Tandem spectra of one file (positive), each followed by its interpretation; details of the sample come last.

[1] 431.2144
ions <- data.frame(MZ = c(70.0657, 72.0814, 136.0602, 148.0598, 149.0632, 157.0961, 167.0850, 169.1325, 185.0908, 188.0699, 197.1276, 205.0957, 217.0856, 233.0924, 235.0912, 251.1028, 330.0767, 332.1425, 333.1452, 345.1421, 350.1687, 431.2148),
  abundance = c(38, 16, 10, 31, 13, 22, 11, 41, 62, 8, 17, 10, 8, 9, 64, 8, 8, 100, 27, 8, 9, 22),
  annotation = c("C4H8N+", "C4H10N+", "C4H10NO4+", "C5H10NO4+", NA, "C7H13N2O2+", "C13H11+", "C9H17N2O+", "C8H13N2O3+", "C11H10NO2+", "C10H17N2O2+", "C11H13N2O2+", "C13H13O3+", "C12H13N2O3+ (C6H18N2O5 lost)", "C8H15N2O6+ (C10H16N2O2 lost)", "C12H15N2O4+ (C6H16N2O4 lost)", NA, "C13H22N3O7+ (C5H9NO lost)", NA, NA, "C17H24N3O5+ (CH7NO3 lost)", "precursor"))
Result: Likely formula C18H30N4O8 ([M+H]+, ion C18H31N4O8+). Likely class: Polypeptides. RT 42 s.
Possible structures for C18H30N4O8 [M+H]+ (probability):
- CC(C)C(N)C(=O)N1CCCC1C(=O)NC(CO)C(=O)NC(CCC(=O)O)C(=O)O (in silico) (0.21)
- none of these (0.79)

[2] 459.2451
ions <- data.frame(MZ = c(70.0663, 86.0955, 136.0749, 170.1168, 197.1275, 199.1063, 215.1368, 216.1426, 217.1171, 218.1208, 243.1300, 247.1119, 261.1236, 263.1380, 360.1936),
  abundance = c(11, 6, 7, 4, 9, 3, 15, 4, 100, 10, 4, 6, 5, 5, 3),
  annotation = c(NA, "C5H12N+", "C8H10NO+", "C9H16NO2+", "C10H17N2O2+", NA, NA, NA, "C9H17N2O4+", NA, NA, "C18H15O+", NA, "C14H19N2O3+ (C6H16N2O5 lost)", NA))
Result: Likely formula C20H34N4O8 ([M+H]+, ion C20H35N4O8+). Likely class: Polypeptides. RT 127 s.
Possible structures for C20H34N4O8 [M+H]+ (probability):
- CCC(C)C(NC(=O)C(N)CCC(=O)O)C(=O)N1CCCC1C(=O)NC(C(=O)O)C(C)O (in silico) (0.09)
- CC(C)CC(NC(=O)C(N)CCC(=O)O)C(=O)N1CCCC1C(=O)NC(C(=O)O)C(C)O (in silico) (0.06)
- none of these (0.85)

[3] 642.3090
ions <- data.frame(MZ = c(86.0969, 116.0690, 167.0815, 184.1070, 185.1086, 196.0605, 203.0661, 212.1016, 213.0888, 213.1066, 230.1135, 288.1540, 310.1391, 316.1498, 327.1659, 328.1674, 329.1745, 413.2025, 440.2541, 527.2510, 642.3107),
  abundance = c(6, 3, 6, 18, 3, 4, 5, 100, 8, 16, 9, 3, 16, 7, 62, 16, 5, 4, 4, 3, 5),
  annotation = c("C5H12N+", NA, "C8H11N2O2+", "C8H14N3O2+", NA, NA, NA, "C9H14N3O3+", NA, NA, NA, NA, NA, NA, "C14H23N4O5+", NA, NA, NA, NA, NA, "precursor"))
Result: Likely formula C27H43N7O11 ([M+H]+, ion C27H44N7O11+). Likely class: Polypeptides. RT 150 s.

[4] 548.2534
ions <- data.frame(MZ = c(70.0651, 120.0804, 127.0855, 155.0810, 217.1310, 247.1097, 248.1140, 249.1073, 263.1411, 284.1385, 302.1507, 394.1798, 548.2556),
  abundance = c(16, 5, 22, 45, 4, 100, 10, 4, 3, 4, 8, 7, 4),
  annotation = c("C4H8N+", "C8H10N+", "C6H11N2O+", "C7H11N2O2+", NA, NA, NA, "C9H17N2O6+", NA, NA, NA, NA, "precursor"))
Result: Likely formula C26H37N5O6S ([M+H]+, ion C26H38N5O6S+). Likely class: Polypeptides. RT 191 s.
Possible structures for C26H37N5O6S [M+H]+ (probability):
- CSCCC(NC(=O)C1CCCN1C(=O)C(Cc1ccccc1)NC(=O)C1CCCN1C(=O)CN)C(=O)O (in silico) (0.22)
- none of these (0.78)

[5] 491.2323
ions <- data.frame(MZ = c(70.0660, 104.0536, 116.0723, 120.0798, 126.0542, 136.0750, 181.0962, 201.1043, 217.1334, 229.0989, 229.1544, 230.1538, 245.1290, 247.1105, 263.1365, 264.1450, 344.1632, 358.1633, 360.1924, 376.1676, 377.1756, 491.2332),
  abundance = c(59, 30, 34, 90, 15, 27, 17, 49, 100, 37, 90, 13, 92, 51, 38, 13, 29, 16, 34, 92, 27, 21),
  annotation = c(NA, NA, NA, "C8H10N+", "C6H8NO2+", "C8H10NO+", "C9H13N2O2+", "C9H17N2OS+", "C13H17N2O+", "C10H17N2O2S+", "C11H21N2O3+", "C15H20NO+", NA, NA, NA, "C14H20N2O3+•", NA, "C20H24NO5+ (C4H11N3S lost)", NA, "C19H26N3O3S+ (C5H9NO2 lost)", NA, "precursor"))
Result: Likely formula C24H34N4O5S ([M+H]+, ion C24H35N4O5S+). Likely class: Polypeptides. RT 192 s.
Possible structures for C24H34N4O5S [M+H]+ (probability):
- CSCCC(N)C(=O)N1CCCC1C(=O)NC(Cc1ccccc1)C(=O)N1CCCC1C(=O)O (in silico) (0.22)
- none of these (0.78)

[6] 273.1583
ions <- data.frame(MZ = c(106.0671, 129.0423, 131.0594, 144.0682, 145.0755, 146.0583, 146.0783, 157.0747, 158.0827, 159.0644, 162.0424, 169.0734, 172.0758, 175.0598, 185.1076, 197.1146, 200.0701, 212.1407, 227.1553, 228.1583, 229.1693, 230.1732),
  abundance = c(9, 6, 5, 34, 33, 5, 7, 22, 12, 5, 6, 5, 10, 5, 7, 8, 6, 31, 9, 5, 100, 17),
  annotation = c(NA, NA, "C8H7N2+ (C8H14O2 lost)", "C9H8N2+•", "C9H9N2+ (C7H12O2 lost)", NA, NA, "C10H9N2+ (C6H12O2 lost)", "C10H10N2+•", NA, NA, NA, "C11H10NO+ (C5H11NO lost)", NA, "C12H13N2+ (C4H8O2 lost)", NA, "C12H10NO2+ (C4H11N lost)", NA, NA, NA, "C15H21N2+ (CO2 lost)", NA))
Result: Composition C16H21N2O2+; not identified further. RT 315 s.

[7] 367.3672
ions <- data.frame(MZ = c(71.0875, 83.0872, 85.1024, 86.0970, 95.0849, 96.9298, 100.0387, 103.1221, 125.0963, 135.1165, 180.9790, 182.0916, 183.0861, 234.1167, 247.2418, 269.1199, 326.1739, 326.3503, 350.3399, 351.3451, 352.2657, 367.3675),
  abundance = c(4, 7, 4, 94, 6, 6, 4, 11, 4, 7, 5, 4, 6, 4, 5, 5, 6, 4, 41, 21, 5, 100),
  annotation = c(NA, NA, NA, "C5H12N+", "C7H11+", NA, NA, "C5H15N2+", "C8H13O+", "C10H15+", NA, NA, NA, NA, NA, NA, NA, NA, "C23H44NO+ (NH3 lost)", NA, NA, "precursor"))
Result: Likely formula C23H46N2O ([M+H]+, ion C23H47N2O+). Likely class: Fatty Acyls. RT 382 s.

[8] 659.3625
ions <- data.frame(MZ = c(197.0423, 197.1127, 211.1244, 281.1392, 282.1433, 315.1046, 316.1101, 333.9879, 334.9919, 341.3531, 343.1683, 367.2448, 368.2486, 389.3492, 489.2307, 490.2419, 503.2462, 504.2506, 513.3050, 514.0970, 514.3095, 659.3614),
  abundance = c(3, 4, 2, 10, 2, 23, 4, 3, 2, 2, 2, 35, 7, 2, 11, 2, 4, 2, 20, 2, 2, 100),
  annotation = c("C7H10NaO5+", NA, NA, NA, NA, "C12H20NaO8+", NA, NA, NA, NA, "C24H23O2+", NA, NA, NA, NA, NA, NA, NA, "C27H45O9+ (C4H11NaO4 lost)", NA, NA, "precursor"))
Result: Likely formula C31H56O13 ([M+Na]+, ion C31H56NaO13+). Likely class: Fatty Acyls. RT 384 s.

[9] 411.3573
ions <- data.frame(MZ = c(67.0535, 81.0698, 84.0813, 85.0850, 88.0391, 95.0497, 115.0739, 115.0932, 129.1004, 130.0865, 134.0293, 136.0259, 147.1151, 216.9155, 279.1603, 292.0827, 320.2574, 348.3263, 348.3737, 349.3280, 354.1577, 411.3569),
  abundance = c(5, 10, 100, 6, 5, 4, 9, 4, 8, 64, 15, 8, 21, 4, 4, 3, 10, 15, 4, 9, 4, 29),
  annotation = c("C5H7+", "C6H9+", "C5H10N+", NA, "C3H6NO2+", "C6H7O+", NA, NA, NA, "C6H12NO2+", NA, NA, NA, NA, NA, NA, NA, "C23H42NO+ (CH5NO2 lost)", NA, NA, NA, "precursor"))
Result: Likely formula C24H46N2O3 ([M+H]+, ion C24H47N2O3+). Likely class: Carboxylic acids and derivatives. RT 393 s.

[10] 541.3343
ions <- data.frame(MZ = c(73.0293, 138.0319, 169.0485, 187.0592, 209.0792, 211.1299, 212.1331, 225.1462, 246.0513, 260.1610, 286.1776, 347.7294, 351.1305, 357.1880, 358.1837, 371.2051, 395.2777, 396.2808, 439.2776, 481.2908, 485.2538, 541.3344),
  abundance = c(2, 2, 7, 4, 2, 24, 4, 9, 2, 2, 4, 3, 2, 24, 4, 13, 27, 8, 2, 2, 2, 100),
  annotation = c(NA, NA, "C8H9O4+", "C8H11O5+", "C11H13O4+", "C10H20NaO3+", NA, "C11H22NaO3+", NA, NA, NA, NA, NA, NA, NA, "C19H31O7+ (C8H19NaO2 lost)", "C23H39O5+ (C4H11NaO4 lost)", NA, NA, NA, NA, "precursor"))
Result: Likely formula C27H50O9 ([M+Na]+, ion C27H50NaO9+). Likely class: Fatty Acyls. RT 460 s.
Possible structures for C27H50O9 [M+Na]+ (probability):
- CCCCCCCCC(CC(=O)OC(CCCCCCC)CC(=O)O)OC1OC(C)C(O)C(O)C1O (0.07)
- CCCCCCCCC(CC(=O)O)OC(=O)CC(CCCCCCC)OC1OC(C)C(O)C(O)C1O (in silico) (0.06)
- none of these (0.87)

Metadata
Organism or sample type: Pseudomonas aeruginosa
Mass spectrometer: impact
Preparation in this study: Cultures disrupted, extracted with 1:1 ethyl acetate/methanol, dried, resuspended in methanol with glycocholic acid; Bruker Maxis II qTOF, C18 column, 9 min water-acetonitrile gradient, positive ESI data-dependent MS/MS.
Strain: PAO1
Setting: static 24-well plate, 37 C
Medium: LB
Time: 72 h
Project: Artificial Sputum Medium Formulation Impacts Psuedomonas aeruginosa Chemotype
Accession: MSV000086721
